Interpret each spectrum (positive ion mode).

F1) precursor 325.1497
large (> 30 %)	127.0754 [C7H11O2+],117.0910 [C6H13O2+]
medium (5–30 %)	163.0392 [C9H7O3+],109.0649 [C7H9O+],99.0805 [C6H11O+],85.0286 [C4H5O2+],81.0701 [C6H9+]
small (≤ 5 %)	163.0967 [C7H15O4+]
ID: Ion C13H25O9+, likely [M+H]+ of C13H24O9; structure open. Retention 96 s.

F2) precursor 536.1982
large (> 30 %)	195.0652 [C10H11O4+],177.0547 [C10H9O3+],145.0495 [C6H9O4+],127.0390 [C6H7O3+],85.0285 [C4H5O2+]
medium (5–30 %)	145.0284 [C9H5O2+],97.0285 [C5H5O2+]
small (≤ 5 %)	163.0599 [C6H11O5+],163.0395,109.0285
ID: Ion C22H34NO14+, likely [M+NH4]+ of C22H30O14; structure open. Class: Organooxygen compounds. Retention 105 s.
Possible structures for C22H30O14 [M+NH4]+ (probability): COc1cc(C=CC(=O)O)ccc1OC1OC(COC2OC(CO)C(O)C(O)C2O)C(O)C(O)C1O (in silico) 0.07; COc1cc(C=CC(=O)O)ccc1OC1OC(CO)C(OC2OC(CO)C(O)C(O)C2O)C(O)C1O 0.04; COc1cc(C=CC(=O)O)ccc1OC1OC(CO)C(O)C(O)C1OC1OC(CO)C(O)C(O)C1O (in silico) 0.03; not listed 0.86

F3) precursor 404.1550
large (> 30 %)	207.0654 [C11H11O4+]
medium (5–30 %)	225.0761 [C11H13O5+],175.0392 [C10H7O3+],147.0443 [C9H7O2+],119.0492 [C8H7O+],85.0286 [C4H5O2+]
small (≤ 5 %)	145.0497
ID: The ion is C17H26NO10+. Class: Organooxygen compounds. Retention 110 s.

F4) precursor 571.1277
large (> 30 %)	571.1271 [precursor]
medium (5–30 %)	553.1161 [C19H16F3N10O7+ loss of H2O],365.0846
small (≤ 5 %)	525.0712 [C18H12F3N8O8+ loss of CH6N2],511.1057 [C17H14F3N10O6+ loss of C2H4O2],483.1108,437.1079,407.0940,322.0743,163.8258
ID: Best formula C19H17F3N10O8 as [M+H]+; not identified further. Retention 110 s.

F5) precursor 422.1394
large (> 30 %)	301.1181 [C16H17N2O4+],283.1078 [C16H15N2O3+],255.1128 [C15H15N2O2+]
medium (5–30 %)	273.1248,241.0968 [C14H13N2O2+],240.0901 [C8H18NO5S+],227.1175 [C14H15N2O+],226.0741 [C7H16NO5S+],224.0726,93.0699 [C7H9+]
ID: The ion is C19H24N3O6S+. Class: Carboxylic acids and derivatives. Retention 122 s.

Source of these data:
Organism: Cucumis melo
Acquired on: Q Exactive
Material: leaf 2
Treatment: Bacillus FZB42
Study: bacterized plants
MassIVE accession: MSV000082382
